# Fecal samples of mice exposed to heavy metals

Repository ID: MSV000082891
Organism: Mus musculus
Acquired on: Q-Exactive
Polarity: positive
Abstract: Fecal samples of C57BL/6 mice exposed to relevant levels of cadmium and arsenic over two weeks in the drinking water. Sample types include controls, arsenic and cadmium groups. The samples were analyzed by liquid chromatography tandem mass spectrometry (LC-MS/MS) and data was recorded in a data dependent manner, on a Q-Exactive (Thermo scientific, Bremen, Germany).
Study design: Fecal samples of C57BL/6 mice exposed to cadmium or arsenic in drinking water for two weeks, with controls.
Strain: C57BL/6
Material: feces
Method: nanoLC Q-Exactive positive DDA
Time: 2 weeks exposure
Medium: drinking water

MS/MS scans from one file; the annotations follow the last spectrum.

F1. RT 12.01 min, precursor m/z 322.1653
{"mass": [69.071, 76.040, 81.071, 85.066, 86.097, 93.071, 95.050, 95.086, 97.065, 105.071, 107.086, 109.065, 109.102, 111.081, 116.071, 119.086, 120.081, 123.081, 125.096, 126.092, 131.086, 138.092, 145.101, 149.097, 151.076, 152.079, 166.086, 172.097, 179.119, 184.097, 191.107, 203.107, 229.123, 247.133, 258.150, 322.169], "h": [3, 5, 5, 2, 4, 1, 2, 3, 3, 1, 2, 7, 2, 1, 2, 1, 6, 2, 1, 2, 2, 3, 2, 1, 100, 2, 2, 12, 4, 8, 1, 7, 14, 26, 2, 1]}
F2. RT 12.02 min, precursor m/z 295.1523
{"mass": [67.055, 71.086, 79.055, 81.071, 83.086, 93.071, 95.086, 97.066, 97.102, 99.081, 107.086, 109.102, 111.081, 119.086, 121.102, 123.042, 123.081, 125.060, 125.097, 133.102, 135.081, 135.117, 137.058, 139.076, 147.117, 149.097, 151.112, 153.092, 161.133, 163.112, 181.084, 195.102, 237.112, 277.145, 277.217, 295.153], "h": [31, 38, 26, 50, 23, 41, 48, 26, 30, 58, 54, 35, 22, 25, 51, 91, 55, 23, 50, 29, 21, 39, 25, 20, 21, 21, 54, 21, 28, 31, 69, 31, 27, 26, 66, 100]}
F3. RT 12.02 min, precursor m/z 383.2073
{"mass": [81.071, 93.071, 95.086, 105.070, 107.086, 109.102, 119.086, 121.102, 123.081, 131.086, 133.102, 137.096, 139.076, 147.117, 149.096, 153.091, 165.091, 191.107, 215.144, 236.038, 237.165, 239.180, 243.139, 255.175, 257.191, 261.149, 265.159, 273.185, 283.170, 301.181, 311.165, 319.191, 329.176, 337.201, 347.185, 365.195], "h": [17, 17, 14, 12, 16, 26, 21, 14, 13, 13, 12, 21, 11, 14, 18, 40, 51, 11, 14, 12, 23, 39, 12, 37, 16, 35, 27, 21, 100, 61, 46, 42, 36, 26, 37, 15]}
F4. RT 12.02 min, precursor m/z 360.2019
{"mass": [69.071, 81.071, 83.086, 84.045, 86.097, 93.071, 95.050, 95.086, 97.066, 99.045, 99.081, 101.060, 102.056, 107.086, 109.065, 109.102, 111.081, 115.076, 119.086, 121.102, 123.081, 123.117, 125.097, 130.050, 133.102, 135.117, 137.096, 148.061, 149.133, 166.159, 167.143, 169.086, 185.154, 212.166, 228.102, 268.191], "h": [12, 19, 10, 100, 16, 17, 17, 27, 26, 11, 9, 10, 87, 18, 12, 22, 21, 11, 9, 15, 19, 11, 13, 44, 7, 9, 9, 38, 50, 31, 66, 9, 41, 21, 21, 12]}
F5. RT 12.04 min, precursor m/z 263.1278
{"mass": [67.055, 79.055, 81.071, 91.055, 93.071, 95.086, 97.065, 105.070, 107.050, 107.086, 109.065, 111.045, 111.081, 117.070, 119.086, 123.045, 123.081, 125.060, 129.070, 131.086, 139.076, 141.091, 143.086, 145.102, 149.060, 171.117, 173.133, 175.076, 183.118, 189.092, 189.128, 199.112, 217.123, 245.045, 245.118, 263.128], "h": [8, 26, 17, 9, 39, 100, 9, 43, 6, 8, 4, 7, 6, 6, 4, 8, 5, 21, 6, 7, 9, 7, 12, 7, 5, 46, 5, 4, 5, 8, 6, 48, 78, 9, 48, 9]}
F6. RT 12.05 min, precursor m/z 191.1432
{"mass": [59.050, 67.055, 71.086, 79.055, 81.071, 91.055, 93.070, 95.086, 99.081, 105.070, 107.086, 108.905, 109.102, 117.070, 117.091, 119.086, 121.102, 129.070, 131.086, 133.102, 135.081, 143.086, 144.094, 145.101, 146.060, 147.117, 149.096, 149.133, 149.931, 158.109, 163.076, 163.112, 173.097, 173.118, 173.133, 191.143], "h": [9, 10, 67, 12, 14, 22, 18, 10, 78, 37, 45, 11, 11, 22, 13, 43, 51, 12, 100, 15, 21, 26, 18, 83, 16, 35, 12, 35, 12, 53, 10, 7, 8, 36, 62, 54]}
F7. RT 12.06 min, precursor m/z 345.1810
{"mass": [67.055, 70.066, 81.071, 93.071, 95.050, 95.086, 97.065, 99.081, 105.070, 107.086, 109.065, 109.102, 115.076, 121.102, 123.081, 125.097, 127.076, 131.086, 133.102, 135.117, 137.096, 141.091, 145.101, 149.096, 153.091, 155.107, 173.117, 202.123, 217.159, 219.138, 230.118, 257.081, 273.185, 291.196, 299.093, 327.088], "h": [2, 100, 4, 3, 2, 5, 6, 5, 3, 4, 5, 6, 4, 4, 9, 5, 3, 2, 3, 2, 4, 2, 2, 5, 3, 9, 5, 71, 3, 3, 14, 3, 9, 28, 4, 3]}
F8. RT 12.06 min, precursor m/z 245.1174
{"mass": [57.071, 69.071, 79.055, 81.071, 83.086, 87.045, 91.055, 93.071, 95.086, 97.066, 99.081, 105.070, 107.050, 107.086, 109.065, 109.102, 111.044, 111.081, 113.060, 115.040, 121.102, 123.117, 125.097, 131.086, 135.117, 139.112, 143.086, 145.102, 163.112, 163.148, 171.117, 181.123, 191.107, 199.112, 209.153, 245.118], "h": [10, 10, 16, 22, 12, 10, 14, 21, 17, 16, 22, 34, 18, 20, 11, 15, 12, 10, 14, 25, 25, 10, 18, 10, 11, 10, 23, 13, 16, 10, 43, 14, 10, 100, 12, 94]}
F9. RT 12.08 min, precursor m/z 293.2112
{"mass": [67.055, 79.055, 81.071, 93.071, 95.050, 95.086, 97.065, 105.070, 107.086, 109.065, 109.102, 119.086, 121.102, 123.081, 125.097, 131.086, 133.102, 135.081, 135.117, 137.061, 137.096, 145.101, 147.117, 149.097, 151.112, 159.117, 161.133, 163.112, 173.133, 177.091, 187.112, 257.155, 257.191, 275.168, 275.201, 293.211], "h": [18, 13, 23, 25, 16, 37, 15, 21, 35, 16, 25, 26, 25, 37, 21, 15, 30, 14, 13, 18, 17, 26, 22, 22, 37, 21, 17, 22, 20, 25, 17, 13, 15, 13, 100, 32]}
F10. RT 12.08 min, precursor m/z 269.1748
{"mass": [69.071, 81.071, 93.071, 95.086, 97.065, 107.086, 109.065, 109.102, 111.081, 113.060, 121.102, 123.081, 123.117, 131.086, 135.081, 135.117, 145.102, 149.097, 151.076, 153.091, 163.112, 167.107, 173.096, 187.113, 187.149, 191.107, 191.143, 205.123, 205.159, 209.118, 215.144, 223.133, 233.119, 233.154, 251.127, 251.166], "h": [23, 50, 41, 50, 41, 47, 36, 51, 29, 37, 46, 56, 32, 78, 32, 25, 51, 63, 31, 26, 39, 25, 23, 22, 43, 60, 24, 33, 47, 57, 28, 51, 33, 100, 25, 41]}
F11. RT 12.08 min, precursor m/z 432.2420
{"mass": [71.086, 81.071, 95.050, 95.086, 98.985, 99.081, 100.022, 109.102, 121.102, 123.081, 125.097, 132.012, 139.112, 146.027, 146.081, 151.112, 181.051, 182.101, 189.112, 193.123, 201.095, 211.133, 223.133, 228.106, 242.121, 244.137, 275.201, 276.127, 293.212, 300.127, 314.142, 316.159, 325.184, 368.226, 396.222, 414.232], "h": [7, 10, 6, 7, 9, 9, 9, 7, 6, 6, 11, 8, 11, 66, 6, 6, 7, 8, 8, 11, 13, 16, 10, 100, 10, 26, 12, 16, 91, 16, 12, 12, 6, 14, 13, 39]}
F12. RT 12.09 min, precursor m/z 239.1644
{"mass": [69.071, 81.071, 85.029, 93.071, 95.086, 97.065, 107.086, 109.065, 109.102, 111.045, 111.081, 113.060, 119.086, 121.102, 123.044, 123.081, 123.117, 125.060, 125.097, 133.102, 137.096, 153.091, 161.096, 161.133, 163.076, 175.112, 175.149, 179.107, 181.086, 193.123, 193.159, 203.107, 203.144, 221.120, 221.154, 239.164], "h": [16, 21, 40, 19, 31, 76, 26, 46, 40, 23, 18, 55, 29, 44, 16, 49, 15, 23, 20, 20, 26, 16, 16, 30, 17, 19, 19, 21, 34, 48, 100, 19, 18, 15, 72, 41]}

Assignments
F1 (322.1653): C17H24NO5+; most likely C17H23NO5 as [M+H]+. No structure assigned. Class: Carboxylic acids and derivatives.
Fragment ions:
76.040 = C2H6NO2+
81.071 = C6H9+
109.065 = C7H9O+
120.081 = C8H10N+
151.076 = C9H11O2+
172.097 = C8H14NO3+
184.097 = C9H14NO3+
203.107 = C13H15O2+
229.123 = C15H17O2+ (loss of C2H7NO3)
247.133 = C15H19O3+ (loss of C2H5NO2)
322.169 = precursor
Possible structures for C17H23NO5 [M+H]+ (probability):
Cc1c(O)cc2c(c1C)OC(C)(CCC(=O)NCC(=O)O)CC2 (in silico): 22%
not listed: 78%
F2 (295.1523): Ion formula C14H24NaO5+; adduct and structure open. Another ion of the same compound would help confirm this.
Fragment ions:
67.055 = C5H7+
71.086 = C5H11+
79.055 = C6H7+
81.071 = C6H9+
83.086 = C6H11+
93.071 = C7H9+
95.086 = C7H11+
97.066 = C6H9O+
97.102 = C7H13+
99.081 = C6H11O+
107.086 = C8H11+
109.102 = C8H13+
111.081 = C7H11O+
119.086 = C9H11+
121.102 = C9H13+
123.042 = C5H8NaO2+
123.081 = C8H11O+
125.060 = C7H9O2+
125.097 = C8H13O+
133.102 = C10H13+
135.081 = C9H11O+
135.117 = C10H15+
137.058 = C6H10NaO2+
139.076 = C8H11O2+
147.117 = C11H15+
149.097 = C10H13O+
151.112 = C10H15O+
153.092 = C9H13O2+
161.133 = C12H17+
163.112 = C11H15O+
181.084 = C8H14NaO3+
195.102 = C11H15O3+
237.112 = C11H18NaO4+ (loss of C3H6O)
295.153 = precursor
F3 (383.2073): C20H31O7+; most likely C20H30O7 as [M+H]+. No structure assigned.
Fragment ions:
81.071 = C6H9+
93.071 = C7H9+
95.086 = C7H11+
105.070 = C8H9+
107.086 = C8H11+
109.102 = C8H13+
119.086 = C9H11+
121.102 = C9H13+
123.081 = C8H11O+
131.086 = C10H11+
133.102 = C10H13+
137.096 = C9H13O+
139.076 = C8H11O2+
147.117 = C11H15+
149.096 = C10H13O+
153.091 = C9H13O2+
165.091 = C10H13O2+
191.107 = C12H15O2+
215.144 = C15H19O+
237.165 = C18H21+
239.180 = C18H23+
255.175 = C18H23O+
257.191 = C18H25O+
261.149 = C16H21O3+
265.159 = C19H21O+
273.185 = C18H25O2+
283.170 = C19H23O2+
301.181 = C19H25O3+ (loss of CH6O4)
311.165 = C20H23O3+ (loss of H8O4)
319.191 = C19H27O4+ (loss of CH2O2 + H2O)
329.176 = C20H25O4+ (loss of 3 H2O)
337.201 = C19H29O5+ (loss of CH2O2)
347.185 = C20H27O5+ (loss of 2 H2O)
F4 (360.2019): C17H30NO7+; most likely C17H29NO7 as [M+H]+. No structure assigned. Class: Carboxylic acids and derivatives.
Fragment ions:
69.071 = C5H9+
81.071 = C6H9+
83.086 = C6H11+
84.045 = C4H6NO+
86.097 = C5H12N+
93.071 = C7H9+
95.050 = C6H7O+
95.086 = C7H11+
97.066 = C6H9O+
99.045 = C5H7O2+
99.081 = C6H11O+
101.060 = C5H9O2+
102.056 = C4H8NO2+
107.086 = C8H11+
109.065 = C7H9O+
109.102 = C8H13+
111.081 = C7H11O+
115.076 = C6H11O2+
119.086 = C9H11+
121.102 = C9H13+
123.081 = C8H11O+
123.117 = C9H15+
125.097 = C8H13O+
130.050 = C5H8NO3+
133.102 = C10H13+
135.117 = C10H15+
137.096 = C9H13O+
148.061 = C5H10NO4+
149.133 = C11H17+
166.159 = C11H20N+
167.143 = C11H19O+
169.086 = C9H13O3+
185.154 = C11H21O2+
212.166 = C12H22NO2+
228.102 = C14H14NO2+
268.191 = C15H26NO3+ (loss of C2H4O4)
Possible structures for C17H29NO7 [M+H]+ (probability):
O=C(O)CCCCCCCCCCC(=O)NC(CCC(=O)O)C(=O)O (in silico): 21%
not listed: 79%
F5 (263.1278): C15H19O4+; most likely C15H18O4 as [M+H]+. No structure assigned.
Fragment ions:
67.055 = C5H7+
79.055 = C6H7+
81.071 = C6H9+
91.055 = C7H7+
93.071 = C7H9+
95.086 = C7H11+
97.065 = C6H9O+
105.070 = C8H9+
107.050 = C7H7O+
107.086 = C8H11+
111.045 = C6H7O2+
111.081 = C7H11O+
117.070 = C9H9+
123.045 = C7H7O2+
123.081 = C8H11O+
125.060 = C7H9O2+
129.070 = C10H9+
131.086 = C10H11+
139.076 = C8H11O2+
141.091 = C8H13O2+
143.086 = C11H11+
145.102 = C11H13+
149.060 = C9H9O2+
171.117 = C13H15+ (loss of C2H4O4)
173.133 = C13H17+ (loss of C2H2O4)
175.076 = C11H11O2+ (loss of C4H8O2)
183.118 = C14H15+ (loss of CH4O4)
189.092 = C12H13O2+ (loss of C3H6O2)
189.128 = C13H17O+ (loss of C2H2O3)
199.112 = C14H15O+ (loss of CH2O2 + H2O)
217.123 = C14H17O2+ (loss of CH2O2)
245.118 = C15H17O3+ (loss of H2O)
263.128 = precursor
F6 (191.1432): Ion formula C13H19O+; adduct and structure open.
Fragment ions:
59.050 = C3H7O+
67.055 = C5H7+
71.086 = C5H11+
79.055 = C6H7+
81.071 = C6H9+
91.055 = C7H7+
93.070 = C7H9+ (loss of C6H10O)
95.086 = C7H11+ (loss of C6H8O)
99.081 = C6H11O+ (loss of C7H8)
105.070 = C8H9+ (loss of C5H10O)
107.086 = C8H11+ (loss of C5H8O)
109.102 = C8H13+ (loss of C5H6O)
117.070 = C9H9+ (loss of C4H10O)
119.086 = C9H11+ (loss of C4H8O)
121.102 = C9H13+ (loss of C4H6O)
129.070 = C10H9+ (loss of C3H10O)
131.086 = C10H11+ (loss of C3H8O)
133.102 = C10H13+ (loss of C3H6O)
135.081 = C9H11O+ (loss of C4H8)
143.086 = C11H11+ (loss of C2H8O)
144.094 = C11H12+•
145.101 = C11H13+ (loss of C2H6O)
147.117 = C11H15+ (loss of C2H4O)
149.096 = C10H13O+ (loss of C3H6)
149.133 = C11H17+ (loss of C2H2O)
158.109 = C12H14+•
163.112 = C11H15O+ (loss of C2H4)
173.133 = C13H17+ (loss of H2O)
191.143 = precursor
F7 (345.1810): C19H25N2O4+; most likely C19H24N2O4 as [M+H]+. No structure assigned.
Fragment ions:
70.066 = C4H8N+
81.071 = C6H9+
95.086 = C7H11+
97.065 = C6H9O+
99.081 = C6H11O+
109.065 = C7H9O+
109.102 = C8H13+
115.076 = C6H11O2+
123.081 = C8H11O+
125.097 = C8H13O+
149.096 = C10H13O+
155.107 = C9H15O2+
173.117 = C9H17O3+
202.123 = C13H16NO+
230.118 = C14H16NO2+
273.185 = C18H25O2+ (loss of CN2O2)
F8 (245.1174): Ion formula C15H17O3+; adduct and structure open.
Fragment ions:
57.071 = C4H9+
69.071 = C5H9+
79.055 = C6H7+
81.071 = C6H9+
83.086 = C6H11+
87.045 = C4H7O2+
91.055 = C7H7+
93.071 = C7H9+
95.086 = C7H11+
97.066 = C6H9O+
99.081 = C6H11O+
105.070 = C8H9+
107.050 = C7H7O+
107.086 = C8H11+
109.065 = C7H9O+
109.102 = C8H13+
111.044 = C6H7O2+
111.081 = C7H11O+
113.060 = C6H9O2+
115.040 = C5H7O3+
121.102 = C9H13+
125.097 = C8H13O+
131.086 = C10H11+
143.086 = C11H11+
145.102 = C11H13+
163.112 = C11H15O+ (loss of C4H2O2)
171.117 = C13H15+ (loss of C2H2O3)
191.107 = C12H15O2+ (loss of C3H2O)
199.112 = C14H15O+ (loss of CH2O2)
245.118 = precursor
F9 (293.2112): Ion formula C18H29O3+; adduct and structure open.
Fragment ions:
67.055 = C5H7+
79.055 = C6H7+
81.071 = C6H9+
93.071 = C7H9+
95.050 = C6H7O+
95.086 = C7H11+
97.065 = C6H9O+
105.070 = C8H9+
107.086 = C8H11+
109.065 = C7H9O+
109.102 = C8H13+
119.086 = C9H11+
121.102 = C9H13+
123.081 = C8H11O+
125.097 = C8H13O+
131.086 = C10H11+
133.102 = C10H13+
135.081 = C9H11O+
135.117 = C10H15+
137.061 = C8H9O2+
137.096 = C9H13O+
145.101 = C11H13+
147.117 = C11H15+
149.097 = C10H13O+
151.112 = C10H15O+
159.117 = C12H15+
161.133 = C12H17+
163.112 = C11H15O+
173.133 = C13H17+
177.091 = C11H13O2+
257.191 = C18H25O+ (loss of 2 H2O)
275.201 = C18H27O2+ (loss of H2O)
293.211 = precursor
F10 (269.1748): Ion formula C15H25O4+; adduct and structure open.
Fragment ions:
69.071 = C5H9+
81.071 = C6H9+
93.071 = C7H9+
95.086 = C7H11+
97.065 = C6H9O+
107.086 = C8H11+
109.065 = C7H9O+
109.102 = C8H13+
111.081 = C7H11O+
113.060 = C6H9O2+
121.102 = C9H13+
123.081 = C8H11O+
123.117 = C9H15+
131.086 = C10H11+
135.081 = C9H11O+
135.117 = C10H15+
145.102 = C11H13+
149.097 = C10H13O+
151.076 = C9H11O2+
153.091 = C9H13O2+
163.112 = C11H15O+
167.107 = C10H15O2+
173.096 = C12H13O+ (loss of C3H12O3)
187.113 = C13H15O+ (loss of C2H10O3)
187.149 = C14H19+ (loss of CH6O4)
191.107 = C12H15O2+ (loss of C3H10O2)
191.143 = C13H19O+ (loss of C2H6O3)
205.123 = C13H17O2+ (loss of C2H8O2)
205.159 = C14H21O+ (loss of CH2O2 + H2O)
209.118 = C12H17O3+ (loss of C3H8O)
215.144 = C15H19O+ (loss of 3 H2O)
223.133 = C13H19O3+ (loss of C2H6O)
233.154 = C15H21O2+ (loss of 2 H2O)
251.166 = C15H23O3+ (loss of H2O)
F11 (432.2420): C21H38NO6S+; most likely C21H37NO6S as [M+H]+. No structure assigned.
Fragment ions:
71.086 = C5H11+
81.071 = C6H9+
95.050 = C6H7O+
95.086 = C7H11+
99.081 = C6H11O+
100.022 = C4H6NS+
109.102 = C8H13+
121.102 = C9H13+
123.081 = C8H11O+
125.097 = C8H13O+
132.012 = C4H6NO2S+
139.112 = C9H15O+
146.027 = C5H8NO2S+
146.081 = C6H12NO3+
151.112 = C10H15O+
181.051 = C9H9O4+
182.101 = C10H16NS+
189.112 = C9H17O4+
193.123 = C12H17O2+
201.095 = C10H17O2S+
211.133 = C12H19O3+
223.133 = C13H19O3+
228.106 = C11H18NO2S+
242.121 = C12H20NO2S+
244.137 = C12H22NO2S+
275.201 = C18H27O2+
276.127 = C12H22NO4S+
293.212 = C18H29O3+
300.127 = C14H22NO4S+
314.142 = C15H24NO4S+
316.159 = C15H26NO4S+
325.184 = C18H29O3S+
368.226 = C20H34NO3S+ (loss of CH2O2 + H2O)
396.222 = C21H34NO4S+ (loss of 2 H2O)
414.232 = C21H36NO5S+ (loss of H2O)
Possible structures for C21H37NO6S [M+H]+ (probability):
CCCCCC(O)C(C=CC(=O)CCCCCCCC(=O)O)SCC(N)C(=O)O (in silico): 13%
CCCCCC1OC1C(CC(=O)CCCCCCCC(=O)O)SCC(N)C(=O)O (in silico): 7%
not listed: 80%
F12 (239.1644): Ion formula C14H23O3+; adduct and structure open.
Fragment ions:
69.071 = C5H9+
81.071 = C6H9+
85.029 = C4H5O2+
93.071 = C7H9+
95.086 = C7H11+
97.065 = C6H9O+
107.086 = C8H11+
109.065 = C7H9O+
109.102 = C8H13+
111.045 = C6H7O2+
111.081 = C7H11O+
113.060 = C6H9O2+
119.086 = C9H11+
121.102 = C9H13+
123.044 = C7H7O2+
123.081 = C8H11O+
123.117 = C9H15+
125.060 = C7H9O2+
125.097 = C8H13O+
133.102 = C10H13+
137.096 = C9H13O+
153.091 = C9H13O2+ (loss of C5H10O)
161.096 = C11H13O+ (loss of C3H10O2)
161.133 = C12H17+ (loss of C2H6O3)
175.112 = C12H15O+ (loss of C2H8O2)
175.149 = C13H19+ (loss of CH2O2 + H2O)
179.107 = C11H15O2+ (loss of C3H8O)
181.086 = C10H13O3+ (loss of C4H10)
193.123 = C12H17O2+ (loss of C2H6O)
193.159 = C13H21O+ (loss of CH2O2)
203.144 = C14H19O+ (loss of 2 H2O)
221.154 = C14H21O2+ (loss of H2O)
239.164 = precursor
